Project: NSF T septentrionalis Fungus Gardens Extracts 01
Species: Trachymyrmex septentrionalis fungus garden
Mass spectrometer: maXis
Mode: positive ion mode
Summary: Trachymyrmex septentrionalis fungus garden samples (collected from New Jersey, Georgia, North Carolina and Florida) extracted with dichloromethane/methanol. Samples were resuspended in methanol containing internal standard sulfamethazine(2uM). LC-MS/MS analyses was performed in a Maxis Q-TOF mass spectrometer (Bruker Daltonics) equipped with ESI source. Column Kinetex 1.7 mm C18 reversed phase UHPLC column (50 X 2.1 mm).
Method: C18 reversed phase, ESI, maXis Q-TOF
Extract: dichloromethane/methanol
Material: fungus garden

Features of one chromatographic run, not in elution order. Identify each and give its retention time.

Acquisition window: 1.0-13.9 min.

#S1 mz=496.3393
184.0724 (100) [C5H15NO4P+]
206.9611 (6)
216.8622 (7)
230.1886 (6)
246.1548 (6)
253.1382 (8)
261.1525 (7)
263.9972 (10)
275.1581 (6)
278.1584 (7)
306.7029 (8)
313.2752 (10) [C22H35N+•]
315.2789 (6)
320.2227 (6)
331.1281 (7)
341.2061 (9)
342.0614 (6)
346.0643 (8)
371.1226 (9)
391.1812 (9)
401.2525 (9)
416.9866 (6)
423.2735 (6)
441.2827 (7)
442.8095 (8)
446.9804 (7)
453.2935 (8)
479.3215 (10)
#S2 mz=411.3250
173.0962 (49) [C12H13O+]
175.1076 (11)
177.1582 (7)
187.1097 (16)
191.1059 (100) [C12H15O2+]
191.1471 (10)
195.0804 (10) [C14H11O+]
201.1220 (14)
202.1730 (7)
213.1645 (8) [C16H21+]
214.1429 (13)
215.1459 (12)
225.1654 (11)
234.2205 (7)
237.1452 (7)
238.1682 (7)
239.1500 (7)
239.1873 (6)
257.1459 (8)
269.1881 (17)
280.2138 (7)
284.3232 (9)
309.2256 (12)
331.2084 (7)
366.0322 (7)
366.3863 (7)
391.2932 (8)
393.3153 (44) [C28H41O+]
#S3 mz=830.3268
167.0687 (20)
189.0502 (19)
306.0717 (15) [C15H14O7+•]
312.0500 (18) [C16H10NO6+]
329.1210 (87) [C25H15N+•]
330.1264 (51) [C25H16N+]
351.1030 (59)
366.1485 (20) [C25H20NO2+]
369.1139 (65) [C27H15NO+•]
370.0909 (17) [C19H16NO7+]
370.1220 (17) [C27H16NO+]
374.2045 (16)
383.0558 (21)
421.1459 (15) [C31H19NO+•]
423.1565 (29)
424.1274 (14) [C12H26NO15+]
426.1386 (21) [C19H24NO10+]
427.1897 (19) [C28H27O4+]
429.1350 (100) [C29H19NO3+•]
449.1504 (15) [C15H29O15+]
453.1407 (21)
593.0036 (15)
594.1367 (19)
596.0019 (14)
657.1341 (20)
676.4981 (23)
721.1896 (15)
827.9549 (19)
#S4 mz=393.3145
179.0837 (7)
183.1156 (9)
193.1031 (12)
195.1155 (32)
196.1207 (10)
197.1302 (22)
207.1154 (19)
208.1240 (24) [C16H16+•]
209.1313 (52) [C16H17+]
210.1400 (9)
211.1481 (20) [C16H19+]
220.1224 (11)
221.1310 (31)
222.1411 (16) [C17H18+•]
223.1481 (36) [C17H19+]
234.1418 (17)
235.1484 (58) [C18H19+]
236.1522 (14)
249.1639 (100) [C19H21+]
250.1702 (88) [C19H22+•]
251.1780 (65) [C19H23+]
252.1794 (8)
261.1615 (9)
262.1721 (7)
267.1721 (23)
291.2111 (8) [C22H27+]
375.3051 (70) [C28H39+]
376.3060 (18)
#S5 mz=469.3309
173.1322 (27) [C13H17+]
187.1479 (100) [C14H19+]
189.1642 (38) [C14H21+]
191.1792 (75) [C14H23+]
200.1548 (18) [C15H20+•]
201.1653 (22)
203.1465 (18)
203.1802 (33) [C15H23+]
205.1198 (19)
205.1963 (20)
211.1491 (16)
215.1434 (16) [C15H19O+]
215.1837 (23)
217.1962 (15)
219.1399 (27)
227.1384 (17)
231.1389 (21) [C15H19O2+]
233.1220 (17)
233.1548 (50)
245.1509 (25)
247.1332 (50) [C15H19O3+]
253.2003 (16)
259.1301 (38)
259.1720 (18)
261.1505 (32)
265.1421 (17) [C15H21O4+]
273.1835 (19) [C18H25O2+]
291.1598 (69) [C17H23O4+]
#S6 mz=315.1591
179.0870 (9)
184.1635 (5)
185.1318 (7) [C14H17+]
187.0743 (100) [C12H11O2+]
188.0816 (8)
199.0712 (24)
199.1149 (11)
202.0570 (9)
211.0267 (6)
213.0915 (32) [C14H13O2+]
214.1383 (8)
225.0604 (5)
227.1066 (5) [C15H15O2+]
227.1399 (14)
227.1820 (12)
240.1422 (8)
241.1145 (11)
244.1266 (10)
253.1531 (5)
256.2642 (10)
257.2709 (11)
263.2325 (8)
268.2187 (7)
281.2229 (8)
296.1644 (12)
298.9079 (9)
313.2300 (6)
313.3402 (9)
#S7 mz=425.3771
173.1337 (25)
175.1474 (22) [C13H19+]
185.1317 (32) [C14H17+]
187.1464 (75)
188.1465 (19)
189.1637 (54) [C14H21+]
199.1475 (34) [C15H19+]
201.1645 (77) [C15H21+]
203.1779 (31)
213.1633 (32) [C16H21+]
215.1813 (53)
217.1926 (38)
227.1824 (31)
229.1963 (72)
231.2134 (23)
241.1952 (74) [C18H25+]
245.2238 (19)
255.2093 (50) [C19H27+]
257.1890 (23) [C18H25O+]
259.2021 (19)
269.2251 (70) [C20H29+]
281.2269 (23) [C21H29+]
283.2391 (27)
285.2566 (19) [C21H33+]
297.2583 (33) [C22H33+]
407.3657 (100) [C30H47+]
408.3692 (26)
425.3786 (48) [C30H49O+ precursor]
#S8 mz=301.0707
193.0233 (4)
204.0995 (8)
210.1426 (4)
215.1208 (5)
225.1341 (8)
229.1269 (12)
230.0612 (4)
231.1182 (10)
233.2226 (8)
239.0880 (5)
242.1704 (5)
243.0814 (4)
243.1354 (4)
245.0930 (3)
246.0034 (4)
253.1949 (5)
255.0892 (4)
258.0501 (33)
259.0643 (5)
263.0865 (4)
274.0598 (3)
286.0468 (94) [C15H10O6+•]
287.0648 (5)
288.0551 (5)
289.0093 (7)
289.2012 (7)
292.1814 (4)
301.0710 (100) [C16H13O6+ precursor]
#S9 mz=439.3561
173.0988 (4)
184.0550 (5)
186.1291 (4)
187.1525 (4)
189.1628 (15) [C14H21+]
189.2407 (6)
191.1751 (34)
192.1836 (17)
201.1685 (4)
203.1794 (100) [C15H23+]
205.1959 (9)
206.2038 (5)
215.1738 (8)
217.1938 (5) [C16H25+]
231.2111 (11) [C17H27+]
249.1846 (4) [C16H25O2+]
260.2478 (4)
275.2058 (5)
301.2978 (4)
323.3013 (6)
333.1711 (5)
369.2765 (5)
375.3114 (4)
393.3520 (3)
419.3275 (4)
421.3513 (5)
437.3095 (4)
439.3589 (7) [C30H47O2+ precursor]
#S10 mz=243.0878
170.0710 (16) [C10H8N3+]
172.0872 (84) [C10H10N3+]
187.1129 (8)
198.0657 (98) [C11H8N3O+]
199.0683 (35)
200.0852 (10)
216.0766 (78) [C11H10N3O2+]
217.0778 (19)
217.9868 (9)
218.0922 (8)
225.0765 (8) [C12H9N4O+]
226.0633 (8)
243.0862 (100) [C12H11N4O2+ precursor]
#S11 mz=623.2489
473.1937 (7)
489.2339 (6)
499.2122 (12)
500.1989 (6)
501.2286 (4)
517.2209 (22)
518.2233 (9)
529.2224 (18)
530.2388 (5)
535.2367 (7)
536.2371 (5)
545.2159 (100) [C33H29N4O4+]
546.2193 (31)
547.2321 (5) [C33H31N4O4+]
555.2033 (7) [C34H27N4O4+]
563.2266 (5) [C33H31N4O5+]
564.2361 (10)
565.2423 (5) [C33H33N4O5+]
573.2112 (53) [C34H29N4O5+]
574.2134 (16)
577.2481 (7)
591.2227 (8) [C34H31N4O6+]
595.2408 (4)
595.2827 (5)
605.2374 (72) [C35H33N4O6+]
606.2430 (40)
607.2454 (6)
623.2488 (45)
#S12 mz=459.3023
235.0516 (88) [C12H12O3P+]
236.0576 (11)
237.0569 (3)
254.0696 (3)
291.1137 (100) [C16H20O3P+]
292.1166 (25)
293.1241 (3)
347.1781 (90) [C20H28O3P+]
348.1811 (21)
349.1829 (3)
365.1902 (3)
373.2523 (2)
403.2268 (3)
456.4584 (2)
#S13 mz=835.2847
351.1049 (9) [C15H20NaO8+]
369.1172 (38) [C17H21O9+]
370.1166 (6)
429.1360 (100) [C17H26NaO11+]
430.1393 (18)
431.1445 (3)

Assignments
S1 (496.3393): Ion formula C24H51NO7P+; adduct and structure open. RT 392 s.
S2 (411.3250): Ion formula C28H43O2+; adduct and structure open. RT 509 s.
Possible structures (probability): Ergosterol peroxide, CC(C)C(C)C=CC(C)C1CCC2C1(C)CCC1C23C=CC2(CC(O)CCC12C)OO3 as [M+H-H2O]+: 30%; 3beta,5alpha-dihydroxyergosta-7,22-dien-6-one, CC(C)C(C)C=CC(C)C1CCC2C3=CC(=O)C4(O)CC(O)CCC4(C)C3CCC21C as [M+H-H2O]+: 11%; (6alpha,22E)-6-Hydroxy-4,7,22-ergostatrien-3-one, CC(C)C(C)C=CC(C)C1CCC2C3=CC(O)C4=CC(=O)CCC4(C)C3CCC21C as [M+H]+: 7%; not listed: 52%
S3 (830.3268): Ion formula C34H56NO22+; adduct and structure open. Another ion of the same compound would help confirm this. RT 157 s.
S4 (393.3145): Best ion formula, uncertain: C28H41O+. RT 524 s.
S5 (469.3309): Ion formula C30H45O4+; adduct and structure open. RT 335 s.
S6 (315.1591): Ion formula C19H23O4+; adduct and structure open. RT 299 s.
S7 (425.3771): Ion formula C30H49O+; adduct and structure open. RT 521 s.
S8 (301.0707): Ion formula C16H13O6+; adduct and structure open. RT 270 s.
S9 (439.3561): Ion formula C30H47O2+; adduct and structure open. RT 378 s.
S10 (243.0878): Level 3: C12H10N4O2 | [M+H]+ | lumichrome or isomer | Cc1cc2nc3[nH]c(=O)[nH]c(=O)c3nc2cc1C. RT 209 s.
S11 (623.2489): Ion C35H35N4O7+, likely [M+H]+ of C35H34N4O7; structure open. Class: Tetrapyrroles and derivatives. RT 448 s.
S12 (459.3023): Ion C28H44O3P+, likely [M+H]+ of C28H43O3P; structure open. Class: Benzene and substituted derivatives. RT 565 s.
Possible structures for C28H43O3P [M+H]+ (probability): bis(2,4-ditert-butylphenyl) hydrogen phosphite, CC(C)(C)c1ccc(OP(O)Oc2ccc(C(C)(C)C)cc2C(C)(C)C)c(C(C)(C)C)c1: 49%; bis(3,5-ditert-butylphenyl) hydrogen phosphite, CC(C)(C)c1cc(OP(O)Oc2cc(C(C)(C)C)cc(C(C)(C)C)c2)cc(C(C)(C)C)c1: 3%; bis(3,4-ditert-butylphenyl) hydrogen phosphite, CC(C)(C)c1ccc(OP(O)Oc2ccc(C(C)(C)C)c(C(C)(C)C)c2)cc1C(C)(C)C: 3%; not listed: 45%
S13 (835.2847): Ion formula C34H52NaO22+; adduct and structure open. Class: Prenol lipids. RT 156 s.
